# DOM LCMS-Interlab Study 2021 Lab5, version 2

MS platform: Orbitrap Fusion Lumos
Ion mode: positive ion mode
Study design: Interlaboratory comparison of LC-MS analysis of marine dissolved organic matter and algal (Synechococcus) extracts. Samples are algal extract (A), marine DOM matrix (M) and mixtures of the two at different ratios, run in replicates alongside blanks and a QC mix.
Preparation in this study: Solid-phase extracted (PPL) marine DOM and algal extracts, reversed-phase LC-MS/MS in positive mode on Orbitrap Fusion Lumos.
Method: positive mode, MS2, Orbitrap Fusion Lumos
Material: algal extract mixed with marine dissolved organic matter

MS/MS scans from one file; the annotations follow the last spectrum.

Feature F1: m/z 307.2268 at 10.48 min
{"moz": [67.0539, 69.0696, 81.0695, 93.0696, 95.0488, 95.0851, 107.0852, 109.1009, 119.0852, 121.1008, 135.1165, 247.2052, 275.2002, 307.2263], "RelativeIntensity": [21, 20, 37, 20, 24, 41, 21, 27, 18, 24, 18, 28, 77, 100], "ann": ["C5H7+", "C5H9+", "C6H9+", "C7H9+", "C6H7O+", "C7H11+", "C8H11+", "C8H13+ (loss of C11H18O3)", "C9H11+ (loss of C10H20O3)", "C9H13+ (loss of C10H18O3)", "C10H15+ (loss of C9H16O3)", "C17H27O+ (loss of C2H4O2)", "C18H27O2+ (loss of CH4O)", "C19H31O3+ (precursor)"]}
Feature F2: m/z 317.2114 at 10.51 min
{"moz": [81.0695, 95.0850, 107.0851, 109.1008, 119.0851, 121.1007, 133.1008, 145.1006, 155.0698, 257.1532, 257.1895, 285.1844, 299.1998, 317.2100], "RelativeIntensity": [14, 16, 14, 12, 13, 13, 14, 12, 25, 11, 12, 23, 15, 100], "ann": ["C6H9+", "C7H11+", "C8H11+", "C8H13+", "C9H11+ (loss of C11H18O3)", "C9H13+ (loss of C11H16O3)", "C10H13+ (loss of C10H16O3)", "C11H13+ (loss of C9H16O3)", "C8H11O3+ (loss of C12H18)", "C17H21O2+ (loss of C3H8O)", "C18H25O+ (loss of C2H4O2)", "C19H25O2+ (loss of CH4O)", "C20H27O2+ (loss of H2O)", "C20H29O3+ (precursor)"]}
Feature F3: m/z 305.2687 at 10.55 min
{"moz": [71.0852, 81.0695, 83.0851, 89.0594, 93.0696, 95.0852, 107.0852, 119.0852, 121.1009, 133.1010, 151.0962, 161.0957, 245.1897, 273.1845], "RelativeIntensity": [37, 38, 30, 100, 33, 35, 33, 34, 24, 29, 30, 33, 29, 58], "ann": ["C5H11+", "C6H9+", "C6H11+", "", "C7H9+", "C7H11+", "C8H11+ (loss of C9H26O4)", "C9H11+ (loss of C8H26O4)", "C9H13+ (loss of C8H24O4)", "C10H13+ (loss of C7H24O4)", "C6H15O4+ (loss of C11H22)", "", "", ""]}

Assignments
F1 (307.2268): Composition C19H31O3+; not identified further.
F2 (317.2114): Composition C20H29O3+; not identified further.
F3 (305.2687): Likely formula C17H36O4 ([M+H]+, ion C17H37O4+).
Chance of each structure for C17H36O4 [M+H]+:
2-[2-(2-undecoxyethoxy)ethoxy]ethanol, CCCCCCCCCCCOCCOCCOCCO: 27%
none of these: 73%
